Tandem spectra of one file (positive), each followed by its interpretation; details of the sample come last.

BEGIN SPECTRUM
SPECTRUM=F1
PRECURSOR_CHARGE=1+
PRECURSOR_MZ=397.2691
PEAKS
397.270/1.00 C21H37N2O5+ (precursor)
379.260/0.32 C21H35N2O4+ (loss of H2O)
361.249/0.21 C21H33N2O3+ (loss of 2 H2O)
177.139/0.17 C11H17N2+
343.238/0.06 C21H31N2O2+ (loss of 3 H2O)
223.144/0.04 C12H19N2O2+
378.228/0.03
205.134/0.03 C12H17N2O+
96.068/0.03
70.065/0.02 C4H8N+
95.086/0.02 C7H11+
79.054/0.02 C6H7+
315.243/0.02 C20H31N2O+ (loss of CH6O4)
95.060/0.02 C5H7N2+
84.081/0.02 C5H10N+
81.069/0.02 C6H9+
172.908/0.02
55.055/0.02 C4H7+
END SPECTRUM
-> Composition C21H37N2O5+; not identified further. RT 4.5 min.

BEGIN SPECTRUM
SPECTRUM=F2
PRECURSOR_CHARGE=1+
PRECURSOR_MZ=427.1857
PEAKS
177.055/1.00 C10H9O3+
145.028/0.62 C9H5O2+
265.155/0.45 C14H21N2O3+
163.039/0.30 C9H7O3+
117.033/0.25 C8H5O+
72.081/0.12 C4H10N+
251.139/0.12 C13H19N2O3+
70.065/0.10 C4H8N+
135.044/0.07 C8H7O2+
84.081/0.07 C5H10N+
149.060/0.07 C9H9O2+
89.038/0.07 C7H5+
89.107/0.06 C4H13N2+
248.127/0.04 C14H18NO3+
180.104/0.04
79.055/0.04 C6H7+
93.069/0.04
101.004/0.03
END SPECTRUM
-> Ion C23H27N2O6+, likely [M+H]+ of C23H26N2O6; structure open. RT 4.5 min.

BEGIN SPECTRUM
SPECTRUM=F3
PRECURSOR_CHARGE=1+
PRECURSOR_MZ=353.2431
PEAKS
353.243/1.00 C19H33N2O4+ (precursor)
335.232/0.38 C19H31N2O3+ (loss of H2O)
317.222/0.17 C19H29N2O2+ (loss of 2 H2O)
289.227/0.11 C18H29N2O+ (loss of CH2O2 + H2O)
177.138/0.04 C11H17N2+
273.233/0.03 C18H29N2+ (loss of CH4O4)
96.068/0.02
109.076/0.02 C6H9N2+
95.060/0.01
219.149/0.01
307.238/0.01
261.232/0.01
135.091/0.01
149.107/0.01
237.159/0.01
207.149/0.01
110.084/0.01
165.139/0.01
END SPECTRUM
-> Ion C19H33N2O4+, likely [M+H]+ of C19H32N2O4; structure open. RT 4.5 min.

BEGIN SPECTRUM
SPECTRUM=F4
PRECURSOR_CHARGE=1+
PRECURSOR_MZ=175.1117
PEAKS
175.112/1.00 C12H15O+ (precursor)
157.101/0.29 C12H13+ (loss of H2O)
59.049/0.21 C3H7O+
119.085/0.17 C9H11+ (loss of C3H4O)
105.070/0.16 C8H9+ (loss of C4H6O)
129.070/0.14 C10H9+ (loss of C2H6O)
147.117/0.12 C11H15+ (loss of CO)
133.101/0.12 C10H13+ (loss of C2H2O)
131.086/0.11 C10H11+ (loss of C2H4O)
67.054/0.09 C5H7+
79.054/0.08 C6H7+ (loss of C6H8O)
55.018/0.08 C3H3O+
81.070/0.07 C6H9+ (loss of C6H6O)
109.065/0.06 C7H9O+ (loss of C5H6)
93.070/0.05 C7H9+ (loss of C5H6O)
147.080/0.05 C10H11O+ (loss of C2H4)
90.970/0.04
130.066/0.04
END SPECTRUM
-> Composition C12H15O+; not identified further. Possibly formed in the source. RT 4.6 min.

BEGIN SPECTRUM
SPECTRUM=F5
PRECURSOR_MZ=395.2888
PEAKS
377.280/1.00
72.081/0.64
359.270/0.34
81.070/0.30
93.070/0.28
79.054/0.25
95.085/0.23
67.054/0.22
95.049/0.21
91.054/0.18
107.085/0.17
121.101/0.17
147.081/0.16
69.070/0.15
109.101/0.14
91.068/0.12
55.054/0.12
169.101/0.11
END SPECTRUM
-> Unknown. RT 4.6 min.

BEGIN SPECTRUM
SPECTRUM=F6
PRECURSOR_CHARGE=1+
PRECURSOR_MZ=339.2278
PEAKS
339.227/1.00 C18H31N2O4+ (precursor)
237.160/0.35 C13H21N2O2+
293.222/0.34 C17H29N2O2+ (loss of CH2O2)
191.154/0.32 C12H19N2+
164.070/0.12 C9H10NO2+
182.081/0.11 C9H12NO3+
219.149/0.09 C13H19N2O+
321.216/0.08 C18H29N2O3+ (loss of H2O)
275.211/0.08 C17H27N2O+ (loss of CH2O2 + H2O)
247.217/0.07 C16H27N2+ (loss of C2H4O4)
136.076/0.06 C8H10NO+
55.054/0.04 C4H7+
81.070/0.04 C6H9+
124.112/0.03 C8H14N+
303.207/0.03 C18H27N2O2+ (loss of 2 H2O)
83.049/0.03 C5H7O+
121.101/0.03 C9H13+
109.076/0.02 C6H9N2+
END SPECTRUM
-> Composition C18H31N2O4+; not identified further. RT 4.6 min.

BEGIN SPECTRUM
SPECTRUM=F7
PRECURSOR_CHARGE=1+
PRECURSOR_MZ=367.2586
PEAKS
367.258/1.00 C20H35N2O4+ (precursor)
349.248/0.30 C20H33N2O3+ (loss of H2O)
331.237/0.13 C20H31N2O2+ (loss of 2 H2O)
303.243/0.06 C19H31N2O+ (loss of CH2O2 + H2O)
349.209/0.06
110.084/0.03
287.248/0.03 C19H31N2+ (loss of CH4O4)
123.091/0.03 C7H11N2+
285.184/0.03 C19H25O2+ (loss of CH10N2O2)
109.076/0.03 C6H9N2+
191.154/0.03 C12H19N2+
84.081/0.02 C5H10N+
303.195/0.02 C19H27O3+ (loss of CH8N2O)
331.195/0.02
233.165/0.02 C14H21N2O+
95.086/0.02 C7H11+
257.189/0.01 C18H25O+
70.065/0.01 C4H8N+
END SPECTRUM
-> Ion C20H35N2O4+, likely [M+H]+ of C20H34N2O4; structure open. RT 4.7 min.

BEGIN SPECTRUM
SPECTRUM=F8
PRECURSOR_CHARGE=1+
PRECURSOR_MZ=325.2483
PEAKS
325.248/1.00 C18H33N2O3+ (precursor)
81.070/0.16 C6H9+
83.049/0.10 C5H7O+
93.070/0.09 C7H9+
95.085/0.09 C7H11+
55.054/0.09 C4H7+
79.054/0.08 C6H7+
289.179/0.08
67.054/0.07 C5H7+
107.085/0.07 C8H11+
119.085/0.05 C9H11+
95.049/0.05 C6H7O+
121.101/0.05 C9H13+
97.101/0.05 C7H13+
307.190/0.05
123.117/0.04 C9H15+
123.080/0.04 C8H11O+
97.065/0.04 C6H9O+
END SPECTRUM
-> Ion formula probably C18H33N2O3+. RT 4.9 min.

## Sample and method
Source: Mus musculus
MS platform: Q Exactive
Preparation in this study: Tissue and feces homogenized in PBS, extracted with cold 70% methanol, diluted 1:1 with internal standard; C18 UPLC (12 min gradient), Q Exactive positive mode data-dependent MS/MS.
Material: feces
Genotype: Baat knockout
Extract: 70% methanol
Data set: BAAT knockout mouse metabolome
